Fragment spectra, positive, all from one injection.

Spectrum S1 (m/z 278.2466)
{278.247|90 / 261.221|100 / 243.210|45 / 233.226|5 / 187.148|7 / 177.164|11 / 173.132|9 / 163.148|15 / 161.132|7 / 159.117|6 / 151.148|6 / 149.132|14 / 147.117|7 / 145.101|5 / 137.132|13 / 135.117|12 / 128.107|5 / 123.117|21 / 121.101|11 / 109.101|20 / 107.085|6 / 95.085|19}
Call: Ion formula C18H32NO+; adduct and structure open. Retention time: 17.6 min.
Assigned peaks: 95.085 = C7H11+; 107.085 = C8H11+; 109.101 = C8H13+; 121.101 = C9H13+; 123.117 = C9H15+; 128.107 = C7H14NO+; 135.117 = C10H15+; 137.132 = C10H17+; 145.101 = C11H13+; 147.117 = C11H15+; 149.132 = C11H17+; 151.148 = C11H19+; 161.132 = C12H17+; 163.148 = C12H19+; 177.164 = C13H21+; 233.226 = C17H29+ (CH3NO lost); 243.210 = C18H27+ (H2O + NH3 lost); 261.221 = C18H29O+ (NH3 lost); 278.247 = C18H32NO+ (precursor)

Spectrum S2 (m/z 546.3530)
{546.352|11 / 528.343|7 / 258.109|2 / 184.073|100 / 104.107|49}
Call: [M+H]+ of LPC 20:3, C28H52NO7P (rule-based lipid annotation). The chain is known only by its carbons and double bonds. Retention time: 17.7 min.
Assigned peaks: 104.107 = C5H14NO+; 184.073 = C5H15NO4P+; 528.343 = C28H51NO6P+ (H2O lost); 546.352 = C28H53NO7P+ (precursor)

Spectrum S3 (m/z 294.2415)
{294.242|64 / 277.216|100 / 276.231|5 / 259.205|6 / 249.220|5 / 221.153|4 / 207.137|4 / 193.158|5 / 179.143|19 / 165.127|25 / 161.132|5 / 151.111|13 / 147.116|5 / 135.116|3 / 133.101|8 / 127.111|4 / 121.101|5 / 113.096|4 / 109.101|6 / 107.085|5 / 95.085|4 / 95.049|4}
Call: Ion formula C18H32NO2+; adduct and structure open. Retention time: 17.9 min.
Assigned peaks: 95.049 = C6H7O+; 107.085 = C8H11+; 109.101 = C8H13+; 121.101 = C9H13+; 133.101 = C10H13+; 147.116 = C11H15+; 151.111 = C10H15O+; 161.132 = C12H17+; 165.127 = C11H17O+; 179.143 = C12H19O+; 193.158 = C13H21O+; 249.220 = C17H29O+ (CH3NO lost); 259.205 = C18H27O+ (H2O + NH3 lost); 276.231 = C18H30NO+ (H2O lost); 277.216 = C18H29O2+ (NH3 lost); 294.242 = C18H32NO2+ (precursor)

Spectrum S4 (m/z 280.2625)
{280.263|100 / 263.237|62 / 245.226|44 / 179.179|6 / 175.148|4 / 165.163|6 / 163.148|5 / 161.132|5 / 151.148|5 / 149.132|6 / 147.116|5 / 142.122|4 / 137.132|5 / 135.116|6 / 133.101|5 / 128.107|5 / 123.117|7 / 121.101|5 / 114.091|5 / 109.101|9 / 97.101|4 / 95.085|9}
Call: Ion formula C18H34NO+; adduct and structure open. Likely class: Fatty Acyls. Retention time: 18.3 min.
Assigned peaks: 95.085 = C7H11+; 97.101 = C7H13+; 109.101 = C8H13+; 114.091 = C6H12NO+; 121.101 = C9H13+; 123.117 = C9H15+; 128.107 = C7H14NO+; 133.101 = C10H13+; 135.116 = C10H15+; 137.132 = C10H17+; 142.122 = C8H16NO+; 147.116 = C11H15+; 149.132 = C11H17+; 151.148 = C11H19+; 163.148 = C12H19+; 165.163 = C12H21+; 179.179 = C13H23+; 245.226 = C18H29+ (H2O + NH3 lost); 263.237 = C18H31O+ (NH3 lost); 280.263 = C18H34NO+ (precursor)

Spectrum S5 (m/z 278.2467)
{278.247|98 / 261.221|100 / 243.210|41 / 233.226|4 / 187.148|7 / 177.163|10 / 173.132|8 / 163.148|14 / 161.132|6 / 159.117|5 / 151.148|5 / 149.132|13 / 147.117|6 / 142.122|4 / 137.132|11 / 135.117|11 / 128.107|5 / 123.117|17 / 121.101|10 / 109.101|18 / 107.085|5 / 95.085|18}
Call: Ion formula C18H32NO+; adduct and structure open. Retention time: 18.6 min.
Assigned peaks: 95.085 = C7H11+; 107.085 = C8H11+; 109.101 = C8H13+; 121.101 = C9H13+; 123.117 = C9H15+; 128.107 = C7H14NO+; 135.117 = C10H15+; 137.132 = C10H17+; 142.122 = C8H16NO+; 147.117 = C11H15+; 149.132 = C11H17+; 151.148 = C11H19+; 161.132 = C12H17+; 163.148 = C12H19+; 177.163 = C13H21+; 233.226 = C17H29+ (CH3NO lost); 243.210 = C18H27+ (H2O + NH3 lost); 261.221 = C18H29O+ (NH3 lost); 278.247 = C18H32NO+ (precursor)

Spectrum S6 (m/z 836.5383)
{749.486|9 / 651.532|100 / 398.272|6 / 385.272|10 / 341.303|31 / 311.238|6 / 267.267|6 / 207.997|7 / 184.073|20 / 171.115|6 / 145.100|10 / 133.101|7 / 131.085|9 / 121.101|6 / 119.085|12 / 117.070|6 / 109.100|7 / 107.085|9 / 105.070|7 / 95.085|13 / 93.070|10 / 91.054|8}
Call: Fragments are those of a phosphatidylserine. Mass fits PS 40:6, C46H78NO10P, as [M+H]+. Only the total of carbons and double bonds is known. Retention time: 19.2 min.
Assigned peaks: 91.054 = C7H7+; 93.070 = C7H9+; 95.085 = C7H11+; 105.070 = C8H9+; 107.085 = C8H11+; 109.100 = C8H13+; 117.070 = C9H9+; 119.085 = C9H11+; 121.101 = C9H13+; 131.085 = C10H11+; 133.101 = C10H13+; 145.100 = C11H13+; 267.267 = C18H35O+; 311.238 = C22H31O+; 341.303 = C21H41O3+

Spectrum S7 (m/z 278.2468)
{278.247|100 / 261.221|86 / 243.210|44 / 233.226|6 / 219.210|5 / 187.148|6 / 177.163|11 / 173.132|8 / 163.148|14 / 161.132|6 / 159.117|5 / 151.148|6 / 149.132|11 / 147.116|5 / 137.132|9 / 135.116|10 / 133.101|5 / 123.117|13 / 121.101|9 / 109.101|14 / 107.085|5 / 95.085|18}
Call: Ion formula C18H32NO+; adduct and structure open. Retention time: 19.6 min.
Assigned peaks: 95.085 = C7H11+; 107.085 = C8H11+; 109.101 = C8H13+; 121.101 = C9H13+; 123.117 = C9H15+; 133.101 = C10H13+; 135.116 = C10H15+; 137.132 = C10H17+; 147.116 = C11H15+; 149.132 = C11H17+; 151.148 = C11H19+; 161.132 = C12H17+; 163.148 = C12H19+; 177.163 = C13H21+; 219.210 = C16H27+ (C2H5NO lost); 233.226 = C17H29+ (CH3NO lost); 243.210 = C18H27+ (H2O + NH3 lost); 261.221 = C18H29O+ (NH3 lost); 278.247 = C18H32NO+ (precursor)

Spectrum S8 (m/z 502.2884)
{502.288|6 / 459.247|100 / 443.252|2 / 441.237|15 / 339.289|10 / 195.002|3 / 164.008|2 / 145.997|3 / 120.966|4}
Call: Lipid LPE 18:1 (C23H46NO7P, [M+Na]+), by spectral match. Retention time: 19.8 min.
Assigned peaks: 145.997 = C2H6NNaO3P+; 164.008 = C2H8NNaO4P+; 195.002 = C3H9NaO6P+; 339.289 = C21H39O3+; 441.237 = C21H39NaO6P+ (C2H7NO lost); 459.247 = C21H41NaO7P+ (C2H5N lost); 502.288 = C23H46NNaO7P+ (precursor)

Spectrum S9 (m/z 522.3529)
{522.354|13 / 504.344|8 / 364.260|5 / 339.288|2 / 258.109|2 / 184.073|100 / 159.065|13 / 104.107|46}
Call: LPC 18:1, C26H52NO7P, [M+H]+; lysophosphatidylcholine by its class-specific fragments. Retention time: 20.0 min.
Assigned peaks: 104.107 = C5H14NO+; 159.065 = C7H11O4+; 184.073 = C5H15NO4P+; 364.260 = C18H39NO4P+; 504.344 = C26H51NO6P+ (H2O lost); 522.354 = C26H53NO7P+ (precursor)

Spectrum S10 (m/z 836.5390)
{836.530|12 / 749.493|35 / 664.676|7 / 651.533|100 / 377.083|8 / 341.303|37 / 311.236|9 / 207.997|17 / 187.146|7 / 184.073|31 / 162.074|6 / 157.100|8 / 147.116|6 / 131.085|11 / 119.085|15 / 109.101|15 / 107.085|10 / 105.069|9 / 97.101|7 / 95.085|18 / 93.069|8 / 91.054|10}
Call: Fragments are those of a phosphatidylserine. Mass fits PS 40:6, C46H78NO10P, as [M+H]+. Retention time: 20.3 min.
Assigned peaks: 91.054 = C7H7+; 93.069 = C7H9+; 95.085 = C7H11+; 97.101 = C7H13+; 105.069 = C8H9+; 107.085 = C8H11+; 109.101 = C8H13+; 119.085 = C9H11+; 131.085 = C10H11+; 147.116 = C11H15+; 157.100 = C12H13+; 311.236 = C22H31O+; 341.303 = C21H41O3+

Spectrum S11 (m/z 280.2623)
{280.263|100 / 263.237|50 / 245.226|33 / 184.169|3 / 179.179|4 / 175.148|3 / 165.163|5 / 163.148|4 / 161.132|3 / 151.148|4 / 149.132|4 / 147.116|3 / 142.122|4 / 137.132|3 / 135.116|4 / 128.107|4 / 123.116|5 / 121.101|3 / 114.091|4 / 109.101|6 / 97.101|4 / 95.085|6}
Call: Ion formula C18H34NO+; adduct and structure open. Likely class: Fatty Acyls. Retention time: 20.4 min.
Assigned peaks: 95.085 = C7H11+; 97.101 = C7H13+; 109.101 = C8H13+; 114.091 = C6H12NO+; 121.101 = C9H13+; 123.116 = C9H15+; 128.107 = C7H14NO+; 135.116 = C10H15+; 137.132 = C10H17+; 142.122 = C8H16NO+; 147.116 = C11H15+; 149.132 = C11H17+; 151.148 = C11H19+; 163.148 = C12H19+; 165.163 = C12H21+; 179.179 = C13H23+; 184.169 = C11H22NO+ (C7H12 lost); 245.226 = C18H29+ (H2O + NH3 lost); 263.237 = C18H31O+ (NH3 lost); 280.263 = C18H34NO+ (precursor)

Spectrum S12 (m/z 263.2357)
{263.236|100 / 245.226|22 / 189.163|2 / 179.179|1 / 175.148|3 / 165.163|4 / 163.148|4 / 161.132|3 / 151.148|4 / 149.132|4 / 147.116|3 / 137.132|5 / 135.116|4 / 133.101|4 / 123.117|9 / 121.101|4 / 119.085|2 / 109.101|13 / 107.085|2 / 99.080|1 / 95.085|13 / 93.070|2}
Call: Ion formula C18H31O+; adduct and structure open. Likely class: Fatty Acyls. Retention time: 20.7 min.
Assigned peaks: 93.070 = C7H9+; 95.085 = C7H11+; 99.080 = C6H11O+; 107.085 = C8H11+; 109.101 = C8H13+; 119.085 = C9H11+; 121.101 = C9H13+; 123.117 = C9H15+; 133.101 = C10H13+; 135.116 = C10H15+; 137.132 = C10H17+; 147.116 = C11H15+; 149.132 = C11H17+; 151.148 = C11H19+; 161.132 = C12H17+; 163.148 = C12H19+; 165.163 = C12H21+ (C6H10O lost); 175.148 = C13H19+ (C5H12O lost); 179.179 = C13H23+ (C5H8O lost); 189.163 = C14H21+ (C4H10O lost); 245.226 = C18H29+ (H2O lost); 263.236 = C18H31O+ (precursor)

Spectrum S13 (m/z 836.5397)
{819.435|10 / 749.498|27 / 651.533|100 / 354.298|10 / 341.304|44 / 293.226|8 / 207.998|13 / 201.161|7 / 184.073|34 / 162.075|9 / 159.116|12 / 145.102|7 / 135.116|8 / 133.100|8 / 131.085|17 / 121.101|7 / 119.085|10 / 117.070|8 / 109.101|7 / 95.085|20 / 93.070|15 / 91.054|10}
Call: Level 3: PS 40:6 | C46H78NO10P | [M+H]+. Sum composition; the individual chains are not resolved. Retention time: 21.3 min.
Assigned peaks: 91.054 = C7H7+; 93.070 = C7H9+; 95.085 = C7H11+; 109.101 = C8H13+; 117.070 = C9H9+; 119.085 = C9H11+; 121.101 = C9H13+; 131.085 = C10H11+; 133.100 = C10H13+; 135.116 = C10H15+; 159.116 = C12H15+; 162.075 = C6H12NO4+; 293.226 = C22H29+; 341.304 = C21H41O3+; 354.298 = C21H40NO3+

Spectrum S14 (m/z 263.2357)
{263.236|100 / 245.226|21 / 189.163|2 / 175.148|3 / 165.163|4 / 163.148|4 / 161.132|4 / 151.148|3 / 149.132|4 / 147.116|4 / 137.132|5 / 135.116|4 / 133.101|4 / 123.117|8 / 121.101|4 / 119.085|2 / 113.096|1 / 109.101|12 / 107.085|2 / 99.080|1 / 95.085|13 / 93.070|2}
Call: Ion formula C18H31O+; adduct and structure open. Likely class: Fatty Acyls. Retention time: 21.9 min.
Assigned peaks: 93.070 = C7H9+; 95.085 = C7H11+; 99.080 = C6H11O+; 107.085 = C8H11+; 109.101 = C8H13+; 113.096 = C7H13O+; 119.085 = C9H11+; 121.101 = C9H13+; 123.117 = C9H15+; 133.101 = C10H13+; 135.116 = C10H15+; 137.132 = C10H17+; 147.116 = C11H15+; 149.132 = C11H17+; 151.148 = C11H19+; 161.132 = C12H17+; 163.148 = C12H19+; 165.163 = C12H21+ (C6H10O lost); 175.148 = C13H19+ (C5H12O lost); 189.163 = C14H21+ (C4H10O lost); 245.226 = C18H29+ (H2O lost); 263.236 = C18H31O+ (precursor)

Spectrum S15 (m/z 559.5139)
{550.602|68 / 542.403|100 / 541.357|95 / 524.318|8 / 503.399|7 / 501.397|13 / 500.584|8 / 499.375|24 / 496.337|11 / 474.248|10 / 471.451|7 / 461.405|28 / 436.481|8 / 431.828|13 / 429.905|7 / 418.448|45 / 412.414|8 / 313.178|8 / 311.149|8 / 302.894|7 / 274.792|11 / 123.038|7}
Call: Unassigned. Retention time: 23.5 min.

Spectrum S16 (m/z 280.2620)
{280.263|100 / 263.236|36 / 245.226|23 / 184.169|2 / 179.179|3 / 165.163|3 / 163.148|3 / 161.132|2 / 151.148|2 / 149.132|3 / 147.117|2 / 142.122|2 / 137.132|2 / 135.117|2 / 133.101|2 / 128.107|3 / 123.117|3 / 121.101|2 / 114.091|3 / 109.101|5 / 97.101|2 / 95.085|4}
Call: Ion formula C18H34NO+; adduct and structure open. Likely class: Fatty Acyls. Retention time: 23.5 min.
Assigned peaks: 95.085 = C7H11+; 97.101 = C7H13+; 109.101 = C8H13+; 114.091 = C6H12NO+; 121.101 = C9H13+; 123.117 = C9H15+; 128.107 = C7H14NO+; 133.101 = C10H13+; 135.117 = C10H15+; 137.132 = C10H17+; 142.122 = C8H16NO+; 147.117 = C11H15+; 149.132 = C11H17+; 151.148 = C11H19+; 163.148 = C12H19+; 165.163 = C12H21+; 179.179 = C13H23+; 184.169 = C11H22NO+ (C7H12 lost); 245.226 = C18H29+ (H2O + NH3 lost); 263.236 = C18H31O+ (NH3 lost); 280.263 = C18H34NO+ (precursor)

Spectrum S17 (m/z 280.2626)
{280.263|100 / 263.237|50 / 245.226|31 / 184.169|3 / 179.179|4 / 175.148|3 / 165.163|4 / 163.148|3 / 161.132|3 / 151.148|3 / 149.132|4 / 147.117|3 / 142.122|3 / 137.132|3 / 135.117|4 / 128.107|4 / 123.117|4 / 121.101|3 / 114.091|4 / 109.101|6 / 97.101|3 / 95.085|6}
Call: Ion formula C18H34NO+; adduct and structure open. Likely class: Fatty Acyls. Retention time: 24.6 min.
Assigned peaks: 95.085 = C7H11+; 97.101 = C7H13+; 109.101 = C8H13+; 114.091 = C6H12NO+; 121.101 = C9H13+; 123.117 = C9H15+; 128.107 = C7H14NO+; 135.117 = C10H15+; 137.132 = C10H17+; 142.122 = C8H16NO+; 147.117 = C11H15+; 149.132 = C11H17+; 151.148 = C11H19+; 163.148 = C12H19+; 165.163 = C12H21+; 179.179 = C13H23+; 184.169 = C11H22NO+ (C7H12 lost); 245.226 = C18H29+ (H2O + NH3 lost); 263.237 = C18H31O+ (NH3 lost); 280.263 = C18H34NO+ (precursor)

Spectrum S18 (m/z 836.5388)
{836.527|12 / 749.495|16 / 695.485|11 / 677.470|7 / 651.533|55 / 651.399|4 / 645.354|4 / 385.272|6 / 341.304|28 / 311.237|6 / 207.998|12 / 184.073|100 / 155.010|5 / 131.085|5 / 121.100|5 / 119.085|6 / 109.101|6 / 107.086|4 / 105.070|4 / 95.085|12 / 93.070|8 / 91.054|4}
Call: Lipid: PS 40:6 (C46H78NO10P, [M+H]+). Retention time: 24.8 min.
Assigned peaks: 91.054 = C7H7+; 93.070 = C7H9+; 95.085 = C7H11+; 105.070 = C8H9+; 107.086 = C8H11+; 109.101 = C8H13+; 119.085 = C9H11+; 121.100 = C9H13+; 131.085 = C10H11+; 155.010 = C3H8O5P+; 311.237 = C22H31O+; 341.304 = C21H41O3+; 651.399 = C36H60O8P+; 677.470 = C43H66O4P+

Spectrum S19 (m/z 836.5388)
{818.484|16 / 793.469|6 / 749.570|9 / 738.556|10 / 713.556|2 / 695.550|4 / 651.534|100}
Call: Level 3: PS 40:6 | C46H78NO10P | [M+H]+. Retention time: 24.9 min.
Assigned peaks: 651.534 = C43H71O4+; 738.556 = C43H79O7P+•

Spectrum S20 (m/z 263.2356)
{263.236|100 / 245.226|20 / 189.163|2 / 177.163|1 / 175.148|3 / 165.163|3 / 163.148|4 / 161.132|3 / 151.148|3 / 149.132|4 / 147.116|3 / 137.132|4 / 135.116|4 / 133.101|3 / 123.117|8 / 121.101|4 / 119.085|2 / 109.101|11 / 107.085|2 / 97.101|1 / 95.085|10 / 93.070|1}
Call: Ion formula C18H31O+; adduct and structure open. Likely class: Fatty Acyls. Retention time: 24.9 min.
Assigned peaks: 93.070 = C7H9+; 95.085 = C7H11+; 97.101 = C7H13+; 107.085 = C8H11+; 109.101 = C8H13+; 119.085 = C9H11+; 121.101 = C9H13+; 123.117 = C9H15+; 133.101 = C10H13+; 135.116 = C10H15+; 137.132 = C10H17+; 147.116 = C11H15+; 149.132 = C11H17+; 151.148 = C11H19+; 161.132 = C12H17+; 163.148 = C12H19+; 165.163 = C12H21+ (C6H10O lost); 175.148 = C13H19+ (C5H12O lost); 177.163 = C13H21+ (C5H10O lost); 189.163 = C14H21+ (C4H10O lost); 245.226 = C18H29+ (H2O lost); 263.236 = C18H31O+ (precursor)

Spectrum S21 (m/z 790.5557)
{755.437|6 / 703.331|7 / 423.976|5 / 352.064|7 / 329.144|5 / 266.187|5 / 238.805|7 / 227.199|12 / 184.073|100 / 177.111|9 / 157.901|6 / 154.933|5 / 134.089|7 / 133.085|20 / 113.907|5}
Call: Ion formula C42H81NO10P+; adduct and structure open. Likely class: Glycerophospholipids. Retention time: 25.2 min.
Assigned peaks: 184.073 = C5H15NO4P+; 266.187 = C12H29NO3P+

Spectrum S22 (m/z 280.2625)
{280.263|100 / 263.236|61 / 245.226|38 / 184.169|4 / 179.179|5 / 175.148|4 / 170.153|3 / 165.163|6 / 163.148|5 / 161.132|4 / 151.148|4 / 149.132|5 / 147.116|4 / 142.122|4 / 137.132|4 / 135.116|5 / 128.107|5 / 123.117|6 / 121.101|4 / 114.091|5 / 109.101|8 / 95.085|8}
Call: Ion formula C18H34NO+; adduct and structure open. Retention time: 25.6 min.
Assigned peaks: 95.085 = C7H11+; 109.101 = C8H13+; 114.091 = C6H12NO+; 121.101 = C9H13+; 123.117 = C9H15+; 128.107 = C7H14NO+; 135.116 = C10H15+; 137.132 = C10H17+; 142.122 = C8H16NO+; 147.116 = C11H15+; 149.132 = C11H17+; 151.148 = C11H19+; 163.148 = C12H19+; 165.163 = C12H21+; 170.153 = C10H20NO+; 179.179 = C13H23+; 184.169 = C11H22NO+ (C7H12 lost); 245.226 = C18H29+ (H2O + NH3 lost); 263.236 = C18H31O+ (NH3 lost); 280.263 = C18H34NO+ (precursor)

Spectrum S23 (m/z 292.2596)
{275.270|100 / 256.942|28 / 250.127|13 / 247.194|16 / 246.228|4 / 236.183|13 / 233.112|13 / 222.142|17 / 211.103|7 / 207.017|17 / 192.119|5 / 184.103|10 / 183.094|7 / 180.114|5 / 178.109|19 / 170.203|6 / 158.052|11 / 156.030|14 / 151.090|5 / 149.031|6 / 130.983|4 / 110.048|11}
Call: Unknown. Retention time: 25.8 min.

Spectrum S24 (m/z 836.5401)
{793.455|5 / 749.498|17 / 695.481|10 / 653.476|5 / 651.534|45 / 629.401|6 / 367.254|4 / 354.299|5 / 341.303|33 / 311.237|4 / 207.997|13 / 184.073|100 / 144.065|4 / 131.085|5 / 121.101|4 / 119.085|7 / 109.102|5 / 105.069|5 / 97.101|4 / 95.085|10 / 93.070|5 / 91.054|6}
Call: Level 3: PS 40:6 | C46H78NO10P | [M+H]+. Retention time: 25.9 min.
Assigned peaks: 91.054 = C7H7+; 93.070 = C7H9+; 95.085 = C7H11+; 105.069 = C8H9+; 109.102 = C8H13+; 119.085 = C9H11+; 131.085 = C10H11+; 144.065 = C6H10NO3+; 341.303 = C21H41O3+; 354.299 = C21H40NO3+

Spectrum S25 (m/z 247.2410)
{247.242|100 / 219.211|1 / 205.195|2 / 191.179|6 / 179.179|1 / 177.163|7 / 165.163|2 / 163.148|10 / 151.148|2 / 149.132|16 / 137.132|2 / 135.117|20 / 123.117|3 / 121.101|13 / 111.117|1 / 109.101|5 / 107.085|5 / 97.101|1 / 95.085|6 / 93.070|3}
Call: Ion formula C18H31+; adduct and structure open. Retention time: 26.1 min.
Assigned peaks: 93.070 = C7H9+; 95.085 = C7H11+; 97.101 = C7H13+; 107.085 = C8H11+; 109.101 = C8H13+; 121.101 = C9H13+; 123.117 = C9H15+; 135.117 = C10H15+; 137.132 = C10H17+; 149.132 = C11H17+ (C7H14 lost); 151.148 = C11H19+ (C7H12 lost); 163.148 = C12H19+ (C6H12 lost); 165.163 = C12H21+ (C6H10 lost); 177.163 = C13H21+ (C5H10 lost); 179.179 = C13H23+ (C5H8 lost); 191.179 = C14H23+ (C4H8 lost); 205.195 = C15H25+ (C3H6 lost); 247.242 = C18H31+ (precursor)

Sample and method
Organism or sample type: Mus musculus
Acquired on: LTQ Orbitrap Velos
Sample metadata: treatment: wild-type West Nile virus; time: 4 days; extract: MPLEx chloroform/methanol, lipid phase; material: brain cortex; strain: C57BL/6J; method: LC-MS/MS lipidomics, positive mode, C18 150 mm
Dataset: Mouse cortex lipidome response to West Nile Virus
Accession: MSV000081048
